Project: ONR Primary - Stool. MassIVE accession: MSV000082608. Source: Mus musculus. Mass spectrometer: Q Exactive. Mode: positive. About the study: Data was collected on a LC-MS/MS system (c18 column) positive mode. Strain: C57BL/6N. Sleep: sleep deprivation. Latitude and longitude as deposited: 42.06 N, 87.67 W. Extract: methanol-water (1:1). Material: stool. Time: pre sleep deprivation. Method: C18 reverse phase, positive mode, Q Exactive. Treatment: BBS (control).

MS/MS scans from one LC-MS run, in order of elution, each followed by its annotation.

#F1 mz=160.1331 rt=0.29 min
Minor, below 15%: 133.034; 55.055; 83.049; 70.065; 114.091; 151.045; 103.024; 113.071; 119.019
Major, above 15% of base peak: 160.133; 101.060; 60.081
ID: The ion is C8H18NO2+. (p = 1.00).
Annotated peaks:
  160.133 = precursor
  114.091 = C6H12NO+
  101.060 = C5H9O2+
  83.049 = C5H7O+
  70.065 = C4H8N+
  60.081 = C3H10N+
  55.055 = C4H7+

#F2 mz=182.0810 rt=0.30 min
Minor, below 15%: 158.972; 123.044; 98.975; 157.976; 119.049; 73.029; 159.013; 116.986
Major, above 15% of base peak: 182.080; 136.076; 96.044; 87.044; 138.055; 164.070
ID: The ion is C9H12NO3+. (p = 1.00).
Structure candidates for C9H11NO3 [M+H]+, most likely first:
  Tyrosine, NC(Cc1ccc(O)cc1)C(=O)O 0.16
  4-(4-oxo-1-pyridinyl)butanoic acid, O=C(O)CCCn1ccc(=O)cc1 0.05
  other 0.79
Annotated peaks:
  182.080 = precursor
  164.070 = C9H10NO2+
  138.055 = C7H8NO2+
  136.076 = C8H10NO+
  123.044 = C7H7O2+
  119.049 = C8H7O+
  96.044 = C5H6NO+
  87.044 = C4H7O2+
  73.029 = C3H5O2+

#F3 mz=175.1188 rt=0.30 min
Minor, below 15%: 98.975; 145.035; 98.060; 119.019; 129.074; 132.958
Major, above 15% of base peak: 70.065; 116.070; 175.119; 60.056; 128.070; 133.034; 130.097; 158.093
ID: The ion is C6H15N4O2+. (p = 1.00).
Annotated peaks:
  175.119 = precursor
  158.093 = C6H12N3O2+
  130.097 = C5H12N3O+
  116.070 = C5H10NO2+
  98.060 = C5H8NO+
  70.065 = C4H8N+

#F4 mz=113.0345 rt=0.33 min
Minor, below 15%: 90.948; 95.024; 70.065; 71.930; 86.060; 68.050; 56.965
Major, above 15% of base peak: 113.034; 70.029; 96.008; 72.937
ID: [M+H]+, C4H4N2O2, O=c1cc[nH]c(=O)[nH]1, Uracil [level 2].
Annotated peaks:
  113.034 = precursor
  96.008 = C4H2NO2+
  95.024 = C4H3N2O+
  70.029 = C3H4NO+

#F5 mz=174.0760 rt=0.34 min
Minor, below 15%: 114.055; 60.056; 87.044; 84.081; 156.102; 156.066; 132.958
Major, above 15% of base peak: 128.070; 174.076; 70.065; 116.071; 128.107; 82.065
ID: Likely formula C7H11NO4 ([M+H]+, ion C7H12NO4+). (p = 0.95).
Structure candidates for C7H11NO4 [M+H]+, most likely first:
  2,6-Piperidinedicarboxylic acid, O=C(O)C1CCCC(C(=O)O)N1 0.14
  other 0.86
Annotated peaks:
  174.076 = precursor
  156.066 = C7H10NO3+
  128.070 = C6H10NO2+
  116.071 = C5H10NO2+
  114.055 = C5H8NO2+
  87.044 = C4H7O2+
  84.081 = C5H10N+
  82.065 = C5H8N+
  70.065 = C4H8N+

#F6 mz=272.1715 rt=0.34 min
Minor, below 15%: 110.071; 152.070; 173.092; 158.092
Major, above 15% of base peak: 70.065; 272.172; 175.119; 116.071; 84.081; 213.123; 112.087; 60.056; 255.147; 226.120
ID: [M+H]+ of C11H21N5O3. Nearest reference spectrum Prolylarginine, N=C(N)NCCCC(NC(=O)C1CCCN1)C(=O)O; the fit is partial, so an isomer is as likely.
Annotated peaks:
  272.172 = precursor
  213.123 = C10H17N2O3+
  175.119 = C6H15N4O2+
  158.092 = C6H12N3O2+
  116.071 = C5H10NO2+
  112.087 = C5H10N3+
  110.071 = C5H8N3+
  84.081 = C5H10N+
  70.065 = C4H8N+

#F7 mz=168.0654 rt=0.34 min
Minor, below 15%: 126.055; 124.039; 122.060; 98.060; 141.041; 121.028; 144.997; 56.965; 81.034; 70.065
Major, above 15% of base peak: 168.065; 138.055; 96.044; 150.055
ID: The ion is C8H10NO3+. (p = 1.00).
Annotated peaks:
  168.065 = precursor
  150.055 = C8H8NO2+
  138.055 = C7H8NO2+
  126.055 = C6H8NO2+
  124.039 = C6H6NO2+
  122.060 = C7H8NO+
  121.028 = C7H5O2+
  98.060 = C5H8NO+
  96.044 = C5H6NO+
  81.034 = C5H5O+
  70.065 = C4H8N+

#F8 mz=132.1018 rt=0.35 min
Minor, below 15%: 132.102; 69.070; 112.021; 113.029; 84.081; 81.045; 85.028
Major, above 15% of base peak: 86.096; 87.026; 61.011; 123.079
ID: Likely formula C6H13NO2 ([M+H]+, ion C6H14NO2+). (p = 0.99).
Structure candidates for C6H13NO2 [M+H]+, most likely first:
  Leucine, CC(C)CC(N)C(=O)O 0.29
  Isoleucine, CCC(C)C(N)C(=O)O 0.13
  Norleucine, CCCCC(N)C(=O)O 0.03
  other 0.55
Annotated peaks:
  132.102 = precursor
  86.096 = C5H12N+
  84.081 = C5H10N+
  69.070 = C5H9+

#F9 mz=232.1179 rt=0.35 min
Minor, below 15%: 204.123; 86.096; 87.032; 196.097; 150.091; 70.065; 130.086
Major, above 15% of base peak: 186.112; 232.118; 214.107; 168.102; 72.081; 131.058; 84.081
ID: The ion is C10H18NO5+. Likely class: Carboxylic acids and derivatives. (p = 0.99).
Annotated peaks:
  232.118 = precursor
  214.107 = C10H16NO4+
  204.123 = C9H18NO4+
  196.097 = C10H14NO3+
  186.112 = C9H16NO3+
  168.102 = C9H14NO2+
  150.091 = C9H12NO+
  130.086 = C6H12NO2+
  86.096 = C5H12N+
  84.081 = C5H10N+
  72.081 = C4H10N+
  70.065 = C4H8N+

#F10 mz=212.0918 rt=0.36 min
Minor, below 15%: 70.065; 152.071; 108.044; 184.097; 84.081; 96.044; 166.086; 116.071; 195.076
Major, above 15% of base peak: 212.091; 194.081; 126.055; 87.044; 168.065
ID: Likely formula C10H13NO4 ([M+H]+, ion C10H14NO4+). (p = 0.81).
Structure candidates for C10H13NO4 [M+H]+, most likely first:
  4-[2-formyl-5-(hydroxymethyl)pyrrol-1-yl]butanoic acid, O=Cc1ccc(CO)n1CCCC(=O)O 0.14
  other 0.86
Annotated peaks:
  212.091 = precursor
  194.081 = C10H12NO3+
  184.097 = C9H14NO3+
  168.065 = C8H10NO3+
  166.086 = C9H12NO2+
  152.071 = C8H10NO2+
  126.055 = C6H8NO2+
  116.071 = C5H10NO2+
  108.044 = C6H6NO+
  96.044 = C5H6NO+
  87.044 = C4H7O2+
  84.081 = C5H10N+
  70.065 = C4H8N+

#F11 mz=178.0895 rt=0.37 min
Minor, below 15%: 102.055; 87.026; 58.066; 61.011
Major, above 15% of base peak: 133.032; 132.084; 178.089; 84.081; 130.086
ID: Likely formula C7H15NO2S ([M+H]+, ion C7H16NO2S+). (p = 1.00).
Structure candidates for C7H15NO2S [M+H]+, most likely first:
  2-(dimethylamino)-4-methylsulfanylbutanoic acid, CSCCC(C(=O)O)N(C)C 0.35
  2-(ethylamino)-4-methylsulfanylbutanoic acid, CCNC(CCSC)C(=O)O 0.06
  other 0.59
Annotated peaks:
  178.089 = precursor
  133.032 = C5H9O2S+
  132.084 = C6H14NS+
  130.086 = C6H12NO2+
  102.055 = C4H8NO2+
  87.026 = C4H7S+
  84.081 = C5H10N+
  61.011 = C2H5S+
  58.066 = C3H8N+

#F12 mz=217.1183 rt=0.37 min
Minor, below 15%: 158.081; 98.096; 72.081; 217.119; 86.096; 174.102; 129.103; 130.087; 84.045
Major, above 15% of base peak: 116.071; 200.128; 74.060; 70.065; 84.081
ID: Likely formula C9H16N2O4 ([M+H]+, ion C9H17N2O4+). Likely class: Carboxylic acids and derivatives. (p = 0.98).
Structure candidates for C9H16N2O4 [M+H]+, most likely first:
  H-thr-pro-oh, CC(O)C(N)C(=O)N1CCCC1C(=O)O 0.47
  other 0.53
Annotated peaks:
  217.119 = precursor
  158.081 = C7H12NO3+
  130.087 = C6H12NO2+
  129.103 = C6H13N2O+
  116.071 = C5H10NO2+
  98.096 = C6H12N+
  86.096 = C5H12N+
  84.081 = C5H10N+
  84.045 = C4H6NO+
  74.060 = C3H8NO+
  72.081 = C4H10N+
  70.065 = C4H8N+

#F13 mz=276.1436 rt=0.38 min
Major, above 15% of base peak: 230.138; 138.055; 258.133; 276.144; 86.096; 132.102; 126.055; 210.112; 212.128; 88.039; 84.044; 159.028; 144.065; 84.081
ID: The ion is C12H22NO6+. (p = 1.00).
Structure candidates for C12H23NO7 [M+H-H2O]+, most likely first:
  CC(C)CC(NC(C=O)C(O)C(O)C(O)CO)C(=O)O 0.25
  CC(C)CC(NCC(=O)C(O)C(O)C(O)CO)C(=O)O 0.06
  other 0.69
Annotated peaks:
  276.144 = precursor
  258.133 = C12H20NO5+
  230.138 = C11H20NO4+
  212.128 = C11H18NO3+
  210.112 = C11H16NO3+
  159.028 = C6H7O5+
  144.065 = C6H10NO3+
  138.055 = C7H8NO2+
  132.102 = C6H14NO2+
  126.055 = C6H8NO2+
  88.039 = C3H6NO2+
  86.096 = C5H12N+
  84.081 = C5H10N+
  84.044 = C4H6NO+

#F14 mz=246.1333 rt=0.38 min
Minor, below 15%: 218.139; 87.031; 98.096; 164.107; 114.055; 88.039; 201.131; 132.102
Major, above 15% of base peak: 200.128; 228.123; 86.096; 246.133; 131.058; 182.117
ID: The ion is C11H20NO5+. (p = 1.00).
Annotated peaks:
  246.133 = precursor
  228.123 = C11H18NO4+
  218.139 = C10H20NO4+
  200.128 = C10H18NO3+
  182.117 = C10H16NO2+
  164.107 = C10H14NO+
  132.102 = C6H14NO2+
  114.055 = C5H8NO2+
  98.096 = C6H12N+
  88.039 = C3H6NO2+
  86.096 = C5H12N+

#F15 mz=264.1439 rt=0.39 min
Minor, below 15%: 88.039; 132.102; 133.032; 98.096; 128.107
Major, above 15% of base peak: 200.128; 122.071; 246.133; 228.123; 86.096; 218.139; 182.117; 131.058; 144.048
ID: Likely formula C11H21NO6 ([M+H]+, ion C11H22NO6+). Likely class: Carboxylic acids and derivatives. (p = 0.98).
Structure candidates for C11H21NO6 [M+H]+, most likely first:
  CC(C)CC(NCC(=O)C(O)C(O)CO)C(=O)O 0.19
  CC(C)CC(NCC1(O)OCC(O)C1O)C(=O)O (in silico) 0.06
  other 0.75
Annotated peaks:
  246.133 = C11H20NO5+
  228.123 = C11H18NO4+
  218.139 = C10H20NO4+
  200.128 = C10H18NO3+
  182.117 = C10H16NO2+
  132.102 = C6H14NO2+
  128.107 = C7H14NO+
  98.096 = C6H12N+
  88.039 = C3H6NO2+
  86.096 = C5H12N+

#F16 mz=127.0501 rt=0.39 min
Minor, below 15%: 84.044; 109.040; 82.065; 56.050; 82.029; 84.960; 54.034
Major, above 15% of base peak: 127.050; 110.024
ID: [M+H]+, C5H6N2O2, c1(C)cnc(O)nc1O, Thymine [level 2].
Annotated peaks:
  127.050 = precursor
  110.024 = C5H4NO2+
  109.040 = C5H5N2O+
  84.044 = C4H6NO+
  82.029 = C4H4NO+
  56.050 = C3H6N+
  54.034 = C3H4N+

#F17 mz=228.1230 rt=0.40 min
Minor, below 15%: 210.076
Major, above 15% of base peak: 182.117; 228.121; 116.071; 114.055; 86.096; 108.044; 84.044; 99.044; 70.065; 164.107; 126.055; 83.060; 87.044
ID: The ion is C11H18NO4+. (p = 1.00).
Annotated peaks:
  228.121 = precursor
  182.117 = C10H16NO2+
  164.107 = C10H14NO+
  126.055 = C6H8NO2+
  116.071 = C5H10NO2+
  114.055 = C5H8NO2+
  108.044 = C6H6NO+
  99.044 = C5H7O2+
  87.044 = C4H7O2+
  86.096 = C5H12N+
  84.044 = C4H6NO+
  70.065 = C4H8N+

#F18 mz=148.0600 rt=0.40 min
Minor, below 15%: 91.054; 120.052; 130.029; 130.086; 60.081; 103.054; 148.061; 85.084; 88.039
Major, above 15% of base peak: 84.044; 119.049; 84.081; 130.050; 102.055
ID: C5H9NO4, seen as [M+H]+; assigned to glutamic acid, NC(CCC(=O)O)C(=O)O. (p = 0.92).
Structure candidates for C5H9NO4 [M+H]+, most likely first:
  glutamic acid, NC(CCC(=O)O)C(=O)O 0.92
  other 0.08
Annotated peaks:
  148.061 = precursor
  130.050 = C5H8NO3+
  102.055 = C4H8NO2+
  88.039 = C3H6NO2+
  84.044 = C4H6NO+
  60.081 = C3H10N+

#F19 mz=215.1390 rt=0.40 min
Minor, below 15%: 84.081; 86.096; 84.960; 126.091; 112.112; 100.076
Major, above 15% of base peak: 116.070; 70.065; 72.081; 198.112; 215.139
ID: Likely formula C10H18N2O3 ([M+H]+, ion C10H19N2O3+). Likely class: Carboxylic acids and derivatives. (p = 0.97).
Structure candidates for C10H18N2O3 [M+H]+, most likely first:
  1-(5-aminopentanoyl)pyrrolidine-2-carboxylic acid, NCCCCC(=O)N1CCCC1C(=O)O (in silico) 0.19
  other 0.81
Annotated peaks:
  215.139 = precursor
  198.112 = C10H16NO3+
  126.091 = C7H12NO+
  116.070 = C5H10NO2+
  112.112 = C7H14N+
  100.076 = C5H10NO+
  86.096 = C5H12N+
  84.081 = C5H10N+
  72.081 = C4H10N+
  70.065 = C4H8N+

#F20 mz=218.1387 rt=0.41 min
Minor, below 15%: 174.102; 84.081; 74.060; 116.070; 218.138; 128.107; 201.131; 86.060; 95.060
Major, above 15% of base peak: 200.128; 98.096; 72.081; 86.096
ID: The ion is C10H20NO4+. (p = 1.00).
Annotated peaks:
  218.138 = precursor
  200.128 = C10H18NO3+
  128.107 = C7H14NO+
  116.070 = C5H10NO2+
  98.096 = C6H12N+
  86.096 = C5H12N+
  86.060 = C4H8NO+
  84.081 = C5H10N+
  74.060 = C3H8NO+
  72.081 = C4H10N+

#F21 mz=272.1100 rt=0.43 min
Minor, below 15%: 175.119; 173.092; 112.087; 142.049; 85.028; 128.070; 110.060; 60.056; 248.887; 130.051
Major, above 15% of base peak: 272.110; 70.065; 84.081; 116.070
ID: The ion is C10H19NNaO6+. This ion alone may not settle the call. (p = 0.94).
Annotated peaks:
  272.110 = precursor
  142.049 = C6H8NO3+
  128.070 = C6H10NO2+
  116.070 = C5H10NO2+
  110.060 = C6H8NO+
  85.028 = C4H5O2+
  84.081 = C5H10N+
  70.065 = C4H8N+

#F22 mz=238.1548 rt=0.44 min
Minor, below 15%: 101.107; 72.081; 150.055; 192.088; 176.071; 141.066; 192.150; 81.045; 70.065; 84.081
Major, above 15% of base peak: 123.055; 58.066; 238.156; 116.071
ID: The ion is C12H20N3O2+. (p = 0.92).
Annotated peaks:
  238.156 = precursor
  192.150 = C11H18N3+
  150.055 = C8H8NO2+
  141.066 = C6H9N2O2+
  123.055 = C6H7N2O+
  116.071 = C5H10NO2+
  101.107 = C5H13N2+
  84.081 = C5H10N+
  81.045 = C4H5N2+
  72.081 = C4H10N+
  70.065 = C4H8N+
  58.066 = C3H8N+

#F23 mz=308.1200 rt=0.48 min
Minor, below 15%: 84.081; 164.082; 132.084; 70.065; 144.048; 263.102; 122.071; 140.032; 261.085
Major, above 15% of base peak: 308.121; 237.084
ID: Likely formula C12H19N3O5 ([M+Na]+, ion C12H19N3NaO5+). (p = 0.96).
Annotated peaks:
  308.121 = precursor
  261.085 = C11H14N2NaO4+
  237.084 = C9H14N2NaO4+
  164.082 = C8H10N3O+
  140.032 = C4H7NNaO3+
  122.071 = C6H8N3+
  84.081 = C5H10N+
  70.065 = C4H8N+

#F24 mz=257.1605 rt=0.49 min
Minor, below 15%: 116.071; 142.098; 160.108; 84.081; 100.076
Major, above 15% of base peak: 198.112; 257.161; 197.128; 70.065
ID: Likely formula C11H20N4O3 ([M+H]+, ion C11H21N4O3+). Likely class: Carboxylic acids and derivatives. (p = 0.97).
Structure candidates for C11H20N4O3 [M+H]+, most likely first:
  N=C(N)NCCCCC(=O)N1CCCC1C(=O)O (in silico) 0.20
  other 0.80
Annotated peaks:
  257.161 = precursor
  198.112 = C10H16NO3+
  197.128 = C10H17N2O2+
  160.108 = C6H14N3O2+
  142.098 = C6H12N3O+
  116.071 = C5H10NO2+
  100.076 = C5H10NO+
  84.081 = C5H10N+
  70.065 = C4H8N+

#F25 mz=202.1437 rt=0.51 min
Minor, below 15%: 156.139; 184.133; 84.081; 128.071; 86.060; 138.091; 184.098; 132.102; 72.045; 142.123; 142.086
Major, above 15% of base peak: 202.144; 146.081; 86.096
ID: The ion is C10H20NO3+. (p = 1.00).
Annotated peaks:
  202.144 = precursor
  184.133 = C10H18NO2+
  156.139 = C9H18NO+
  146.081 = C6H12NO3+
  142.123 = C8H16NO+
  142.086 = C7H12NO2+
  138.091 = C8H12NO+
  132.102 = C6H14NO2+
  128.071 = C6H10NO2+
  86.096 = C5H12N+
  86.060 = C4H8NO+
  84.081 = C5H10N+
  72.045 = C3H6NO+

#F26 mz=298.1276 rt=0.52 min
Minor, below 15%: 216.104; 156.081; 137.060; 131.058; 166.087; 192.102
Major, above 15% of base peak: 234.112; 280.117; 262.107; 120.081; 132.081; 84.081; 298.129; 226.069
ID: Likely formula C14H19NO6 ([M+H]+, ion C14H20NO6+). (p = 0.97).
Structure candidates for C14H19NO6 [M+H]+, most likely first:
  O=C(O)C(Cc1ccccc1)NCC1(O)OCC(O)C1O 0.15
  O=C(O)C(Cc1ccccc1)NCC(=O)C(O)C(O)CO 0.13
  other 0.72
Annotated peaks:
  298.129 = precursor
  280.117 = C14H18NO5+
  262.107 = C14H16NO4+
  234.112 = C13H16NO3+
  192.102 = C11H14NO2+
  166.087 = C9H12NO2+
  156.081 = C11H10N+
  137.060 = C8H9O2+
  132.081 = C9H10N+
  120.081 = C8H10N+
  84.081 = C5H10N+

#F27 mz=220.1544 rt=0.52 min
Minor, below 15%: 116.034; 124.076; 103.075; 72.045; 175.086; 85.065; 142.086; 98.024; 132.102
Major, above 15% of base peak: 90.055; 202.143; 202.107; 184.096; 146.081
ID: Likely formula C10H21NO4 ([M+H]+, ion C10H22NO4+). (p = 0.97).
Annotated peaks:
  202.143 = C10H20NO3+
  146.081 = C6H12NO3+
  142.086 = C7H12NO2+
  132.102 = C6H14NO2+
  124.076 = C7H10NO+
  116.034 = C4H6NO3+
  103.075 = C5H11O2+
  98.024 = C4H4NO2+
  90.055 = C3H8NO2+
  85.065 = C5H9O+
  72.045 = C3H6NO+

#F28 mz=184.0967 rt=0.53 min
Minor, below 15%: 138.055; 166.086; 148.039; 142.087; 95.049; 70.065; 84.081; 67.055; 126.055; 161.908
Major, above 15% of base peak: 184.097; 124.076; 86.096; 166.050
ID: The ion is C9H14NO3+. (p = 1.00).
Structure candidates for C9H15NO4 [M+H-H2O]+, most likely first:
  CC(=CC(=O)NCCC(=O)O)CCO (in silico) 0.12
  other 0.88
Annotated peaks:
  184.097 = precursor
  166.086 = C9H12NO2+
  142.087 = C7H12NO2+
  138.055 = C7H8NO2+
  126.055 = C6H8NO2+
  124.076 = C7H10NO+
  95.049 = C6H7O+
  86.096 = C5H12N+
  84.081 = C5H10N+
  70.065 = C4H8N+
  67.055 = C5H7+

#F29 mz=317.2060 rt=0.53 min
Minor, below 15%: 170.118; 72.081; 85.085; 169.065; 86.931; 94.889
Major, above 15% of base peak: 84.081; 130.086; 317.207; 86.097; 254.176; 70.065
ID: Level 3: related to the [M+H]+ ion of Lys-C8:0, CCCCCCCC(=O)NC(CCCCN)C(=O)O, with +CO2 (+43.9898 Da). Formula C15H28N2O5, [M+H]+. Probably a carboxyl group added; the site is not known. The scaffold is a hypothesis.
Annotated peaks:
  317.207 = precursor
  254.176 = C14H24NO3+
  170.118 = C9H16NO2+
  130.086 = C6H12NO2+
  86.097 = C5H12N+
  84.081 = C5H10N+
  72.081 = C4H10N+
  70.065 = C4H8N+

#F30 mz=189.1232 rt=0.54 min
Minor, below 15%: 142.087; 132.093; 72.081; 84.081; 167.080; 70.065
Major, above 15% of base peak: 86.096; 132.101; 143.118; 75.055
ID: Likely formula C8H16N2O3 ([M+H]+, ion C8H17N2O3+). Likely class: Carboxylic acids and derivatives. (p = 0.96).
Structure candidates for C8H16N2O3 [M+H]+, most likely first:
  Gly-Ile, CCC(C)C(NC(=O)CN)C(=O)O 0.15
  Gly-Leu, CC(C)CC(NC(=O)CN)C(=O)O 0.12
  other 0.73
Annotated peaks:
  143.118 = C7H15N2O+
  142.087 = C7H12NO2+
  132.101 = C6H14NO2+
  86.096 = C5H12N+
  84.081 = C5H10N+
  75.055 = C2H7N2O+
  72.081 = C4H10N+
  70.065 = C4H8N+
